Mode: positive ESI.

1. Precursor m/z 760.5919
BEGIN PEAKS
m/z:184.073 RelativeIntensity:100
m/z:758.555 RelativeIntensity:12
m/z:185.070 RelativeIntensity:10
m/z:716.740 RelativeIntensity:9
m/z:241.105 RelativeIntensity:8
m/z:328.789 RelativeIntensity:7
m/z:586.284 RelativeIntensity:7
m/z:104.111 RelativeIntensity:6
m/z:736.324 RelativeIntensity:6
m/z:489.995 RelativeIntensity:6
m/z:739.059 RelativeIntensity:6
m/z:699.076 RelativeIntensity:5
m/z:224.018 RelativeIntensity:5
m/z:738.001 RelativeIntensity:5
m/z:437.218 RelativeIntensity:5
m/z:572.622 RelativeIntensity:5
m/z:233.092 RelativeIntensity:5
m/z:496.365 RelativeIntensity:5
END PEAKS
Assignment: phosphatidylcholine; PC 34:1; C42H82NO8P; [M+H]+. Only the total of carbons and double bonds is known. Retention time: 6.2 min.
Assigned peaks: 184.073 C5H15NO4P+ | 233.092 C10H18O4P+ | 241.105 C19H13+ | 572.622 C40H78N+

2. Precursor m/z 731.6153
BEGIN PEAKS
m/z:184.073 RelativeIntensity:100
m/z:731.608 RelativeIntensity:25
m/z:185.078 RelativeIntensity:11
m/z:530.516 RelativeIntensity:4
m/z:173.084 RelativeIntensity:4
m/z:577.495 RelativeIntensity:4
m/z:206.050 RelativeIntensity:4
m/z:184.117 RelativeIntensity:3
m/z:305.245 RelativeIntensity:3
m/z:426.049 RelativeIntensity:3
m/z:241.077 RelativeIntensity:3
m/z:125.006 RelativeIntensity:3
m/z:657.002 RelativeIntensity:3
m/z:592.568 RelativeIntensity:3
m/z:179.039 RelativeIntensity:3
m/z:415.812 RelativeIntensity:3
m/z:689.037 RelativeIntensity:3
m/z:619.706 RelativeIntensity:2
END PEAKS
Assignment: Lipid: SM 36:1;O2 (C41H83N2O6P, [M+H]+). Only the total of carbons and double bonds is known. Retention time: 7.3 min.
Assigned peaks: 184.073 C5H15NO4P+ | 731.608 precursor

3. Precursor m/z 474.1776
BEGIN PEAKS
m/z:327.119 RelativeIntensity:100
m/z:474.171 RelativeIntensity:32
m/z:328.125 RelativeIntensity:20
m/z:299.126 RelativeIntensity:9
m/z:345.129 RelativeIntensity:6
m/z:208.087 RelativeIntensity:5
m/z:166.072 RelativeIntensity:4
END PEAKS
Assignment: Level 2: Folinic acid | C20H23N7O7 | [M+H]+ | N=c1nc(O)c2c([nH]1)NCC(CNc1ccc(C(=O)NC(CCC(=O)O)C(=O)O)cc1)N2C=O A positional isomer or stereoisomer could give the same spectrum. Retention time: 2.1 min.
Assigned peaks: 208.087 C13H10N3+ | 474.171 precursor

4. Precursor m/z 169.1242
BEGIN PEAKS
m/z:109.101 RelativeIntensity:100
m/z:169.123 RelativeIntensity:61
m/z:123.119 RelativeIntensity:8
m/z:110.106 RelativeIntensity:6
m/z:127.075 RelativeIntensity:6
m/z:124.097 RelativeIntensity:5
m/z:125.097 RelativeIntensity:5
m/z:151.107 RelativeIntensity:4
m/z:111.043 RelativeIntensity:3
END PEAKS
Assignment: Ion C10H17O2+, likely [M+H]+ of C10H16O2; structure open. (p = 1.00). Retention time: 3.4 min.
Assigned peaks: 109.101 C8H13+ loss of C2H4O2 | 123.119 C9H15+ loss of CH2O2 | 125.097 C8H13O+ loss of C2H4O | 127.075 C7H11O2+ loss of C3H6 | 169.123 precursor

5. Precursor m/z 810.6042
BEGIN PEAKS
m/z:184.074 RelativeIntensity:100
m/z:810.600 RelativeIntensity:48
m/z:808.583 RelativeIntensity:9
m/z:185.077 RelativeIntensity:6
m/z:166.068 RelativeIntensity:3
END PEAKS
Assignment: PC 38:4, C46H84NO8P, [M+H]+; phosphatidylcholine by its class-specific fragments. Only the total of carbons and double bonds is known. Retention time: 7.5 min.
Assigned peaks: 184.074 C5H15NO4P+ | 810.600 precursor

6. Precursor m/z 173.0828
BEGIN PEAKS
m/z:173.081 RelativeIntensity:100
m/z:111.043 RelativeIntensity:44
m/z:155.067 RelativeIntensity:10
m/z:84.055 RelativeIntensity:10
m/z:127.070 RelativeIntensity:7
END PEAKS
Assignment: The ion is C8H13O4+. Possibly formed in the source. (p = 0.90). Retention time: 2.6 min.
Assigned peaks: 111.043 C6H7O2+ loss of C2H6O2 | 173.081 precursor

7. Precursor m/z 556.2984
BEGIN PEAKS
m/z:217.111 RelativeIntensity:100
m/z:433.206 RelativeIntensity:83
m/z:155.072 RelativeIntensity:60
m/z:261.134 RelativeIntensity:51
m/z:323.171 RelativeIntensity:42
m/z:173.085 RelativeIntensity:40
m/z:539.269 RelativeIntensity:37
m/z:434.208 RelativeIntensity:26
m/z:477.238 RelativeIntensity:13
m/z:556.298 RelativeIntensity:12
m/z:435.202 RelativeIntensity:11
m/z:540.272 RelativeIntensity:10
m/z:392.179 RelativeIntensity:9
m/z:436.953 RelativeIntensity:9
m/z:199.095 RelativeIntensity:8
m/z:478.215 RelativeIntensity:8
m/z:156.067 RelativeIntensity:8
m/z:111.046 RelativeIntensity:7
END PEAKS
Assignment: The ion is C24H46NO13+. (p = 0.99). Retention time: 3.6 min.
Assigned peaks: 111.046 C6H7O2+ | 155.072 C8H11O3+ | 156.067 C7H10NO3+ | 261.134 C12H21O6+ | 323.171 C14H27O8+ | 392.179 C13H30NO12+ | 477.238 C22H37O11+ loss of C2H9NO2 | 539.269 C24H43O13+ loss of NH3 | 556.298 precursor

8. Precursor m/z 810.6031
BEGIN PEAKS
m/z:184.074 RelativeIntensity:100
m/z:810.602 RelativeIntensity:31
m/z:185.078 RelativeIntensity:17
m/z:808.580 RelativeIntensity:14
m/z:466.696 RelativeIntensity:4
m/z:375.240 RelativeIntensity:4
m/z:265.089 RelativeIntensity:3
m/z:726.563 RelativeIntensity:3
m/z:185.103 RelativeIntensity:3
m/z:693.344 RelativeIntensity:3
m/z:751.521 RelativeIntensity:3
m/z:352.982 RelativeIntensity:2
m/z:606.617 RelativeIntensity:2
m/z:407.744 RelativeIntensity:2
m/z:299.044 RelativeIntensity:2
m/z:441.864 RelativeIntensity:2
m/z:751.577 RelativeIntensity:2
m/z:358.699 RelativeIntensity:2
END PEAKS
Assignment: Ion C46H85NO8P+, likely [M+H]+ of C46H84NO8P; structure open. (p = 0.94). Retention time: 6.6 min.
Assigned peaks: 184.074 C5H15NO4P+ | 810.602 precursor

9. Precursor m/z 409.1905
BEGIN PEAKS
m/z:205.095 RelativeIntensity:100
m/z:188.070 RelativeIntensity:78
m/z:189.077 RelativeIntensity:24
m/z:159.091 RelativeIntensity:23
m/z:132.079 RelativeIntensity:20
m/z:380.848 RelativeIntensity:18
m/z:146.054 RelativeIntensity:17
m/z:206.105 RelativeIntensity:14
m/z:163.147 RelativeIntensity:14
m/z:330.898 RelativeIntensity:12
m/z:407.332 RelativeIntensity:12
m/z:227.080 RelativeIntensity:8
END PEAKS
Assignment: The ion is C22H25N4O4+. (p = 0.98). Retention time: 1.1 min.
Assigned peaks: 159.091 C10H11N2+ | 189.077 C9H9N4O+ | 205.095 C6H13N4O4+

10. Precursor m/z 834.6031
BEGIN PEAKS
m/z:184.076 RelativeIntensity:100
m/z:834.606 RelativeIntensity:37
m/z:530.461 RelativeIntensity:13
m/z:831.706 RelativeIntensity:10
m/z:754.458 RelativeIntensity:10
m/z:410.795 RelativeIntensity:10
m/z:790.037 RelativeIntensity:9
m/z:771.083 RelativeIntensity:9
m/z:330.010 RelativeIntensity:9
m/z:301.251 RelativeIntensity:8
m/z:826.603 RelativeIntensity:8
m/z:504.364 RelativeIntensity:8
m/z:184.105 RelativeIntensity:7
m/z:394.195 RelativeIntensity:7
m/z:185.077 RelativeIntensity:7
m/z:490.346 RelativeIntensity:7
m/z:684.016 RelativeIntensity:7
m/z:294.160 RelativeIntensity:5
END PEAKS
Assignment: Level 3: PC 40:6 | C48H84NO8P | [M+H]+. Sum composition; the individual chains are not resolved. Retention time: 6.7 min.
Assigned peaks: 184.076 C12H10NO+ | 301.251 C21H33O+ | 490.346 C29H49NO3P+ | 504.364 C30H51NO3P+ | 530.461 C34H60NO3+ | 834.606 precursor

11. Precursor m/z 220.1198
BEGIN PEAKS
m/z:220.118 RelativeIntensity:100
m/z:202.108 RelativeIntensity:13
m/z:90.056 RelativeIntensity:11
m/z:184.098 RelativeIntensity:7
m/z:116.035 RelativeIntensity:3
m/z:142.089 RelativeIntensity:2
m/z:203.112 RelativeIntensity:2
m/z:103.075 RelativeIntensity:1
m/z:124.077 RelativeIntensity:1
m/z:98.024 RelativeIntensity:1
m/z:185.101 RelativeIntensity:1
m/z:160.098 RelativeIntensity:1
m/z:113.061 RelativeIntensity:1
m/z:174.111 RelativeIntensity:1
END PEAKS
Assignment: Level 2: pantothenic acid | C9H17NO5 | [M+H]+ | CC(C)(CO)C(O)C(=O)NCCC(=O)O Regioisomers cannot be ruled out by MS2. Retention time: 0.8 min.
Assigned peaks: 90.056 C3H8NO2+ | 98.024 C4H4NO2+ | 103.075 C5H11O2+ from *C(O)C(C)(C)CO | 116.035 C4H6NO3+ from *C(=O)NCCC(=O)O | 124.077 C7H10NO+ loss of C2H8O4 | 160.098 C7H14NO3+ from *CNC(=O)C(O)C(C)(C)CO | 184.098 C9H14NO3+ loss of 2 H2O | 202.108 C9H16NO4+ loss of H2O | 220.118 precursor

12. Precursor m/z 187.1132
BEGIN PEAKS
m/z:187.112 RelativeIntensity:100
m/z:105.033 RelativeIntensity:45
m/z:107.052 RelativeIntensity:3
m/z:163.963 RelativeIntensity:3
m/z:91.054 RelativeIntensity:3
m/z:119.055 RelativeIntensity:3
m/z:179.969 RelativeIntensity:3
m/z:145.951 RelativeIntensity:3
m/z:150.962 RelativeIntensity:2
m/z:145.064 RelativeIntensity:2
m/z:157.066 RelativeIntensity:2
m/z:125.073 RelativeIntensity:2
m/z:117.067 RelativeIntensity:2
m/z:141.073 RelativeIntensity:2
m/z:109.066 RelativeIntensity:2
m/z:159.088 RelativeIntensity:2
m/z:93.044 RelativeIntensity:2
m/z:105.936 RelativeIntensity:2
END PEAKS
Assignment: The ion is C13H15O+. Another ion of the same compound would help confirm this. (p = 0.95). Retention time: 4.5 min.
Assigned peaks: 91.054 C7H7+ loss of C6H8O | 105.033 C7H5O+ loss of C6H10 | 109.066 C7H9O+ loss of C6H6 | 145.064 C10H9O+ loss of C3H6 | 157.066 C11H9O+ loss of C2H6 | 187.112 precursor

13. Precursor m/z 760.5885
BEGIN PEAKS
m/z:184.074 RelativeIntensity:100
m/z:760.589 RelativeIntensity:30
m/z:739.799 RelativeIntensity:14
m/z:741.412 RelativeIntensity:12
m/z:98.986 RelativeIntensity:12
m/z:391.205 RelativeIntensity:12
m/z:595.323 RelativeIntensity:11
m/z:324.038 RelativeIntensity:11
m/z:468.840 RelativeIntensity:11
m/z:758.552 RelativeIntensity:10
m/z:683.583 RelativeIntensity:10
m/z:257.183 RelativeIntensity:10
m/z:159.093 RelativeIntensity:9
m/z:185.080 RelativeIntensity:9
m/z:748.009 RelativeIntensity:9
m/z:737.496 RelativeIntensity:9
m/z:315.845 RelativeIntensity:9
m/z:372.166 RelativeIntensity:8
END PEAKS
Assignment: PC 34:1, C42H82NO8P, [M+H]+; phosphatidylcholine by its class-specific fragments. Retention time: 5.8 min.
Assigned peaks: 98.986 H4O4P+ | 184.074 C5H15NO4P+

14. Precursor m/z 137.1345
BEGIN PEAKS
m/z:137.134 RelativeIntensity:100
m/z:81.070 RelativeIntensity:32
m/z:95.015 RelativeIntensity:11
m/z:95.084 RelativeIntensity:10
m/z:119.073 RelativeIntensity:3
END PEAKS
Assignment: The ion is C10H17+. (p = 0.92). Retention time: 4.8 min.
Assigned peaks: 81.070 C6H9+ loss of C4H8 | 95.084 C7H11+ loss of C3H6 | 137.134 precursor

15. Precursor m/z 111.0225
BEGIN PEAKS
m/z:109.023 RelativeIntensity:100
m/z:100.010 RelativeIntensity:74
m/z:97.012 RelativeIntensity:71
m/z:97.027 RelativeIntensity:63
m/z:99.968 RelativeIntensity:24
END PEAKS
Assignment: Not annotated. Retention time: 5.0 min.

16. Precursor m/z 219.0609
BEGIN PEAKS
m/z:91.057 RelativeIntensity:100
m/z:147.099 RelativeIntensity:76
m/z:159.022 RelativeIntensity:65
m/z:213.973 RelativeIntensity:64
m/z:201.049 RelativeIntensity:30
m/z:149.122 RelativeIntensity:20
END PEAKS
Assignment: Unassigned. Retention time: 3.6 min.

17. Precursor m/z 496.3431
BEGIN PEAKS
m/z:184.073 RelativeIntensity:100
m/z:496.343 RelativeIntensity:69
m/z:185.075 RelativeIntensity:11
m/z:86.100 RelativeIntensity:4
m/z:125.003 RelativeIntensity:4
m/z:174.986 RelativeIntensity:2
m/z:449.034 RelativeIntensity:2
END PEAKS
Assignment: The ion is C24H51NO7P+. Class: Glycerophospholipids. (p = 0.99). Retention time: 5.9 min.
Assigned peaks: 184.073 C5H15NO4P+ | 496.343 precursor

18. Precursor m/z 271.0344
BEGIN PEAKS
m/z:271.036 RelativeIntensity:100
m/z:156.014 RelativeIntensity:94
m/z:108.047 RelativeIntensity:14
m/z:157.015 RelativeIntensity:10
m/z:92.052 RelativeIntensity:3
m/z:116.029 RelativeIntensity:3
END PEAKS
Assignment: [M+H]+ of sulfamethizole (C9H10N4O2S2); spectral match. Cc1nnc(NS(=O)(=O)c2ccc(N)cc2)s1. Retention time: 2.3 min.
Assigned peaks: 116.029 C3H6N3S+ | 271.036 precursor

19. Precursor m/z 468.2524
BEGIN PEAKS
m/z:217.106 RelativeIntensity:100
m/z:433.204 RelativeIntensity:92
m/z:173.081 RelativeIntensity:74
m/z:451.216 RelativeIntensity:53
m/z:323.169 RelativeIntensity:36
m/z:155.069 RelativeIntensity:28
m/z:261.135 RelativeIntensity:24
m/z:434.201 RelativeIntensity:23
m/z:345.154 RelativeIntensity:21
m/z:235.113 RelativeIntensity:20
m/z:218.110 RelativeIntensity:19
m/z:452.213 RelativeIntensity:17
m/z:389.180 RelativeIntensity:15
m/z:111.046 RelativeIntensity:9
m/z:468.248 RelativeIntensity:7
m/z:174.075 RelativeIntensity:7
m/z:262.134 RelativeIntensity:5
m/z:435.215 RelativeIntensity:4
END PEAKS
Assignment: The ion is C20H38NO11+. (p = 0.99). Retention time: 3.4 min.
Assigned peaks: 111.046 C6H7O2+ | 173.081 C8H13O4+ | 174.075 C7H12NO4+ | 217.106 C10H17O5+ | 235.113 C17H15O+ | 261.135 C12H21O6+ | 323.169 C14H27O8+ | 389.180 C18H29O9+ loss of C2H9NO2 | 433.204 C20H33O10+ loss of H2O + NH3 | 434.201 C19H32NO10+ loss of CH6O | 451.216 C20H35O11+ loss of NH3 | 452.213 C19H34NO11+ loss of CH4 | 468.248 precursor

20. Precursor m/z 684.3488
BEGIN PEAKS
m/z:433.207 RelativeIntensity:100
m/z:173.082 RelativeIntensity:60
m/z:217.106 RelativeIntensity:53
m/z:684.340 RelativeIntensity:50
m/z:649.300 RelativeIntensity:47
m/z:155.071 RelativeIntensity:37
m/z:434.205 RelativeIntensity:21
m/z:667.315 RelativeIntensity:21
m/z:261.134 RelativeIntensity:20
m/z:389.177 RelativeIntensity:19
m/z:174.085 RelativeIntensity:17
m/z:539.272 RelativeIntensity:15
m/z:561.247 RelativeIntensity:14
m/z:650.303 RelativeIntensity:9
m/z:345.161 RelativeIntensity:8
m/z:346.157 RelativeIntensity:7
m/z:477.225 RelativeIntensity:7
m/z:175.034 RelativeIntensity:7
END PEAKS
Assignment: The ion is C30H54NO16+. (p = 0.99). Retention time: 4.1 min.
Assigned peaks: 155.071 C8H11O3+ | 173.082 C8H13O4+ | 217.106 C10H17O5+ | 261.134 C12H21O6+ | 345.161 C27H21+ | 433.207 C20H33O10+ | 434.205 C19H32NO10+ | 477.225 C18H37O14+ | 539.272 C24H43O13+ | 561.247 C22H41O16+ | 667.315 C30H51O16+ loss of NH3 | 684.340 precursor

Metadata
Organism: Homo sapiens
Acquired on: maXis
Preparation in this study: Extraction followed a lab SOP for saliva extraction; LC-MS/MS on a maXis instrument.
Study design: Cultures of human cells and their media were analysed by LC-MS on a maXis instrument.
Material: cell culture
Method: maXis
Data set: Human cell cultures
Tags: cell cultures, media
Repository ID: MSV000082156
